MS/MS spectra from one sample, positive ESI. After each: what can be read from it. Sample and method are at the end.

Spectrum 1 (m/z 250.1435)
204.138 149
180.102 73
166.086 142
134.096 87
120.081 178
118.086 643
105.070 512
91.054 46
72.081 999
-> The ion is C14H20NO3+. Likely class: Carboxylic acids and derivatives. Confidence 1.00. RT 2.9 min.

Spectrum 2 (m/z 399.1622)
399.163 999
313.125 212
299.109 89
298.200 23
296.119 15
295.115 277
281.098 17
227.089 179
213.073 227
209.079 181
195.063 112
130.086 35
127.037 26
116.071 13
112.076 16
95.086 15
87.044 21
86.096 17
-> Fragment formulas: 313.125 C13H22NaO7+, 295.115 C13H20NaO6+, 227.089 C9H16NaO5+, 213.073 C8H14NaO5+, 209.079 C9H14NaO4+, 195.063 C8H12NaO4+. Likely formula C17H28O9 ([M+Na]+, ion C17H28NaO9+). Likely class: Carboxylic acids and derivatives. Confidence 0.97. RT 2.9 min.
Ranked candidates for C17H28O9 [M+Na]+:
  COC(=O)CC(C)OC(=O)CC(C)OC(=O)CC(C)OC(=O)CC(C)O (in silico) 0.20
  not listed 0.80

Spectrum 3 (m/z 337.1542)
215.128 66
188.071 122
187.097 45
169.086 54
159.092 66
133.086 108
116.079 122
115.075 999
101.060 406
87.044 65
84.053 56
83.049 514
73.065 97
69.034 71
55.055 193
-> Fragments: 188.071 C11H10NO2+, 115.075 C6H11O2+, 101.060 C5H9O2+, 83.049 C5H7O+, 73.065 C4H9O+, 55.055 C4H7+. Best ion formula, uncertain: C20H21N2O3+. Confidence 0.57. RT 3.2 min.

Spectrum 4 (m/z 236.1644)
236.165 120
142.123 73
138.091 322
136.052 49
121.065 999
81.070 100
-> Assigned ions: 138.091 C8H12NO+, 121.065 C8H9O+, 81.070 C6H9+. Likely formula C14H21NO2 ([M+H]+, ion C14H22NO2+). Likely class: Phenols. Confidence 0.98. RT 2.9 min.
Ranked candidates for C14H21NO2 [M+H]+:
  N-hexanoyltyramine, CCCCCC(=O)NCCc1ccc(O)cc1 0.30
  not listed 0.70

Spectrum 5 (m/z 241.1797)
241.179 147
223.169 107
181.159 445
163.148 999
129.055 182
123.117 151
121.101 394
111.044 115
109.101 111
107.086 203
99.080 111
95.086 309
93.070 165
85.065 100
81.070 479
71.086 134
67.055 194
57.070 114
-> Assigned ions: 163.148 C12H19+, 81.070 C6H9+. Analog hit: FA 12:1;O | [M+H]+ | delta +26.0157 | +C2H2. So [M+H]+ of C14H24O3. The formula is firmer than the structure. RT 3.0 min.

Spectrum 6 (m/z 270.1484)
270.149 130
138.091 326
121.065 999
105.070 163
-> Fragment formulas: 138.091 C8H12NO+, 121.065 C8H9O+, 105.070 C8H9+. [M+H]+ of FA 9:4 amide of tyramine, C17H19NO2; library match, given at the level the spectrum supports. Class: N-acyl amide. RT 2.9 min.

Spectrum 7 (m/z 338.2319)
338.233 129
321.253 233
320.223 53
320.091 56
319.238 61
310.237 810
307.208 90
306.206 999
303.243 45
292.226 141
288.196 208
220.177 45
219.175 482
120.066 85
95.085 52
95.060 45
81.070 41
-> Fragment formulas: 310.237 C18H32NO3+, 306.206 C18H28NO3+, 219.175 C15H23O+. Likely formula C19H31NO4 ([M+H]+, ion C19H32NO4+). Confidence 0.82. RT 2.8 min.

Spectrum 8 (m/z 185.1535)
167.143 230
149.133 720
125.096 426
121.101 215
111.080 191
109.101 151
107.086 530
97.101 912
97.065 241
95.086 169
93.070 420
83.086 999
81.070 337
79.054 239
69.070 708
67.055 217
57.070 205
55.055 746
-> Fragments: 97.101 C7H13+, 83.086 C6H11+, 55.055 C4H7+. Likely formula C11H20O2 ([M+H]+, ion C11H21O2+). Confidence 0.80. RT 2.9 min.

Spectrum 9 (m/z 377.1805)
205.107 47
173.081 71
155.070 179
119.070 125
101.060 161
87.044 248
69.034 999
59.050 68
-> Peaks explained: 87.044 C4H7O2+, 69.034 C4H5O+. The ion is C17H29O9+. Likely class: Carboxylic acids and derivatives. Confidence 0.98. RT 3.1 min.

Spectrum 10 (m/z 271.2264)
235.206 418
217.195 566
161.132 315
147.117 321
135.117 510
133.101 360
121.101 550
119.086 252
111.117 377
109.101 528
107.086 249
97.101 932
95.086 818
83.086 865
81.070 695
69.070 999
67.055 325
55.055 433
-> Level 3: related to the [M+H]+ ion of 16-hydroxypalmitic acid, O=C(O)CCCCCCCCCCCCCCCO, with -H2 (-2.0157 Da). That gives C16H30O3 ([M+H]+). Most simply two fewer hydrogens (one more ring or double bond), position undetermined. The scaffold is a hypothesis. RT 3.2 min.

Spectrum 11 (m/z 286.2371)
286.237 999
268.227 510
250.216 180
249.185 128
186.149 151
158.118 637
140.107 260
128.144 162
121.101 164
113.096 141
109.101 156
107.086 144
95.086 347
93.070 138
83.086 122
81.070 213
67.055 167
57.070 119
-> Fragment formulas: 268.227 C16H30NO2+, 158.118 C8H16NO2+, 95.086 C7H11+. Likely formula C16H31NO3 ([M+H]+, ion C16H32NO3+). Confidence 0.70. RT 2.9 min.

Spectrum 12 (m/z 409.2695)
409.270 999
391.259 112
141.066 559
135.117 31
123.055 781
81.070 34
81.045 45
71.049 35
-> Peaks explained: 391.259 C22H35N2O4+, 141.066 C6H9N2O2+, 123.055 C6H7N2O+, 81.070 C6H9+, 81.045 C4H5N2+, 71.049 C4H7O+. Best ion formula, uncertain: C22H37N2O5+. Confidence 0.57. RT 2.9 min.

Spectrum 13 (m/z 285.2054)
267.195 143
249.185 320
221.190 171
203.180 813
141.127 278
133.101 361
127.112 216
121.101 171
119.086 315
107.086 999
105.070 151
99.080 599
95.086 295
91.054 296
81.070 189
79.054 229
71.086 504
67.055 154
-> Fragments: 249.185 C16H25O2+, 203.180 C15H23+, 133.101 C10H13+, 107.086 C8H11+, 99.080 C6H11O+, 71.086 C5H11+. Likely formula C16H28O4 ([M+H]+, ion C16H29O4+). Confidence 0.81. RT 3.0 min.

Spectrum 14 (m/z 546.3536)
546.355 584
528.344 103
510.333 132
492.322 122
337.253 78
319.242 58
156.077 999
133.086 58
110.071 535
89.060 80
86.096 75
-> Peaks explained: 156.077 C6H10N3O2+, 110.071 C5H8N3+. Likely formula C30H47N3O6 ([M+H]+, ion C30H48N3O6+). Likely class: Steroids and steroid derivatives. Confidence 0.97. RT 2.8 min.
Ranked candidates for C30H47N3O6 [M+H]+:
  His-CA, CC(CCC(=O)NC(Cc1cnc[nH]1)C(=O)O)C1CCC2C3C(O)CC4CC(O)CCC4(C)C3CC(O)C12C 0.14
  His-bMCA, CC(CCC(=O)NC(Cc1cnc[nH]1)C(=O)O)C1CCC2C3C(O)C(O)C4CC(O)CCC4(C)C3CCC12C (in silico) 0.08
  not listed 0.78

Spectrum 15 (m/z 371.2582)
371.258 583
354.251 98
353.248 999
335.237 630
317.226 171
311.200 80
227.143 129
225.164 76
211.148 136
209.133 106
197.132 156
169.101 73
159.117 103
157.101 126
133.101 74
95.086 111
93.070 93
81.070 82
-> Peaks explained: 353.248 C24H33O2+, 335.237 C24H31O+, 317.226 C24H29+, 227.143 C16H19O+, 211.148 C16H19+, 197.132 C15H17+. The ion is C24H35O3+. Likely class: Steroids and steroid derivatives. Confidence 1.00. RT 3.2 min.

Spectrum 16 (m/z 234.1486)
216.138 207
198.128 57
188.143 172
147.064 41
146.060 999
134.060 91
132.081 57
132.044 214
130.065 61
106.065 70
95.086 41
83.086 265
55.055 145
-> Main product ions: 216.138 C14H18NO+, 146.060 C9H8NO+, 132.044 C8H6NO+, 83.086 C6H11+. The ion is C14H20NO2+. Confidence 1.00. RT 3.2 min.

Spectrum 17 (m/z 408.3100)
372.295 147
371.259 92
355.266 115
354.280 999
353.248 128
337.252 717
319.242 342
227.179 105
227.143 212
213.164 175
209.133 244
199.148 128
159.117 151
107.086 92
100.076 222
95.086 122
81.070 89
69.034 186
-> Fragments: 354.280 C24H36NO+, 337.252 C24H33O+, 319.242 C24H31+, 209.133 C16H17+. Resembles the [M+H]+ spectrum of a known compound (CC(CCC(=O)OCCN)C1CCC2C3C(O)CC4CC(O)CCC4(C)C3CC(O)C12C, m/z 452.3370); the precursor differs by -C2H4O. That gives C24H41NO4 ([M+H]+). The scaffold is a hypothesis. RT 3.1 min.

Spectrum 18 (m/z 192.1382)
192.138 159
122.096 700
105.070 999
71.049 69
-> Likely formula C12H17NO ([M+H]+, ion C12H18NO+). Confidence 0.96. RT 2.9 min.
Ranked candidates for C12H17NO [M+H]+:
  N-Phenethylisobutyramide, CC(C)C(=O)NCCc1ccccc1 0.30
  C4 0 N-Acyl 2-phenylethylamine, CCCC(=O)NCCc1ccccc1 0.17
  not listed 0.53

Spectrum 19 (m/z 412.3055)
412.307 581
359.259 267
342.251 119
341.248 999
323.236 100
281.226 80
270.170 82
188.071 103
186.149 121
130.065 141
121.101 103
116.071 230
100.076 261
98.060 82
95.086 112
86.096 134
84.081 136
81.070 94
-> Fragment formulas: 359.259 C23H35O3+, 341.248 C23H33O2+, 186.149 C10H20NO2+. The ion is C23H42NO5+. Likely class: Steroids and steroid derivatives. Confidence 0.95. RT 3.2 min.

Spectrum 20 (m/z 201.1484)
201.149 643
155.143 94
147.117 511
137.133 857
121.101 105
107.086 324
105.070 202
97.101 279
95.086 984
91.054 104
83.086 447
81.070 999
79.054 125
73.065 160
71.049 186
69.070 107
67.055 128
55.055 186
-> Main product ions: 95.086 C7H11+, 81.070 C6H9+. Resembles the [M+H-H2O]+ spectrum of Brassylic acid (O=C(O)CCCCCCCCCCCC(=O)O, m/z 227.1642); the precursor differs by -C2H2. Ion formula C11H21O3+. The scaffold is a hypothesis. RT 3.0 min.

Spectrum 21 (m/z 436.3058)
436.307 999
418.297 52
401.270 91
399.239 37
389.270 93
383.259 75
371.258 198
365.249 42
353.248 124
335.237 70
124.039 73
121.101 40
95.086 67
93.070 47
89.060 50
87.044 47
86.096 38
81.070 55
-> Fragments: 371.258 C24H35O3+, 353.248 C24H33O2+. The ion is C25H42NO5+. Confidence 0.99. RT 2.8 min.

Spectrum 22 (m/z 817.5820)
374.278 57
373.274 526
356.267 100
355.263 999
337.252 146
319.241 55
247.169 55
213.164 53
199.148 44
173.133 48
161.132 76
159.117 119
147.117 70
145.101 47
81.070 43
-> Fragment formulas: 373.274 C24H37O3+, 355.263 C24H35O2+. The ion is C48H81O10+. Likely class: Steroids and steroid derivatives. Confidence 1.00. RT 3.1 min.
Ranked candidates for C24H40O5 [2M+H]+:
  Muricholic acid, CC(CCC(=O)O)C1CCC2C3C(O)C(O)C4CC(O)CCC4(C)C3CCC12C 0.30
  not listed 0.70

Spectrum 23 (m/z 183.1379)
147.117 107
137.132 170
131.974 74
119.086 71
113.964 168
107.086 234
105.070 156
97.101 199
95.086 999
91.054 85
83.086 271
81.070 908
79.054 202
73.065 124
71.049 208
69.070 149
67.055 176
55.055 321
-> Assigned ions: 95.086 C7H11+, 83.086 C6H11+, 81.070 C6H9+, 55.055 C4H7+. Likely formula C11H18O2 ([M+H]+, ion C11H19O2+). Confidence 0.75. RT 3.0 min.

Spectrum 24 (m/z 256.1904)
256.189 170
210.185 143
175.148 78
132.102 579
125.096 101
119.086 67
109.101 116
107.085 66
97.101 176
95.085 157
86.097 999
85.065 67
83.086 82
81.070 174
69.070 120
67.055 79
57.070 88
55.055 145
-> Fragment formulas: 132.102 C6H14NO2+, 86.097 C5H12N+. Likely formula C14H25NO3 ([M+H]+, ion C14H26NO3+). Likely class: Carboxylic acids and derivatives. Confidence 0.79. RT 3.2 min.

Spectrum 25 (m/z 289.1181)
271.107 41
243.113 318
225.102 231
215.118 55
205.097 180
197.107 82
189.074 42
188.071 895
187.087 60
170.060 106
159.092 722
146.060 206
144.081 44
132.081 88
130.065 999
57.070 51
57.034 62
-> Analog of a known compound (CCC(=O)NC(Cc1c[nH]c2ccccc12)C(=O)O); mass difference +27.9949, +CO. Formula C15H16N2O4, [M+H]+. The scaffold is a hypothesis. RT 2.8 min.

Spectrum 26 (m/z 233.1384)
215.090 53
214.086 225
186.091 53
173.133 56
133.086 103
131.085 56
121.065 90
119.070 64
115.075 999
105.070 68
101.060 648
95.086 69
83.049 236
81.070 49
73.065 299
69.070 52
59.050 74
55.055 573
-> Peaks explained: 115.075 C6H11O2+, 101.060 C5H9O2+. Likely formula C11H20O5 ([M+H]+, ion C11H21O5+). Confidence 0.95. RT 2.8 min.

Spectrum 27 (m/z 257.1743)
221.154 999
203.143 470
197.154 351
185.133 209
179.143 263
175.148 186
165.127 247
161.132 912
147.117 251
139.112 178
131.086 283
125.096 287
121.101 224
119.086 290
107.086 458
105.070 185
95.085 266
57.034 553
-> The ion is C14H25O4+. Confidence 1.00. RT 3.1 min.

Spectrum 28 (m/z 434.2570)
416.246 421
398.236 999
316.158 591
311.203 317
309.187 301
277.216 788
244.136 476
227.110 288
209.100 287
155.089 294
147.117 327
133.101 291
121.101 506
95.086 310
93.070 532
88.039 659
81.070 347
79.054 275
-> Fragment formulas: 398.236 C21H36NO4S+, 316.158 C15H26NO4S+, 277.216 C18H29O2+, 121.101 C9H13+, 93.070 C7H9+, 88.039 C3H6NO2+. Likely formula C21H39NO6S ([M+H]+, ion C21H40NO6S+). Confidence 0.96. RT 2.8 min.
Ranked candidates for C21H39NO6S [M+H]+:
  CCCCCC(O)C(O)C(C=CCCCCCCCC(=O)O)SCC(N)C(=O)O (in silico) 0.05
  CCCCCC(O)C(C=CC(O)CCCCCCCC(=O)O)SCC(N)C(=O)O (in silico) 0.05
  not listed 0.90

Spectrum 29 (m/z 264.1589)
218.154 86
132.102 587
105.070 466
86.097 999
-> Fragment formulas: 132.102 C6H14NO2+, 105.070 C8H9+, 86.097 C5H12N+. Likely formula C15H21NO3 ([M+H]+, ion C15H22NO3+). Likely class: Carboxylic acids and derivatives. Confidence 0.99. RT 3.1 min.

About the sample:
Source given for the study: environmental samples
Instrument: Q Exactive
Preparation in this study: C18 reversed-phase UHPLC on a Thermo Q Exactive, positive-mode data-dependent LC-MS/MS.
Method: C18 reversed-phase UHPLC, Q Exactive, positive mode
Study: EMP 500 Metabolomics
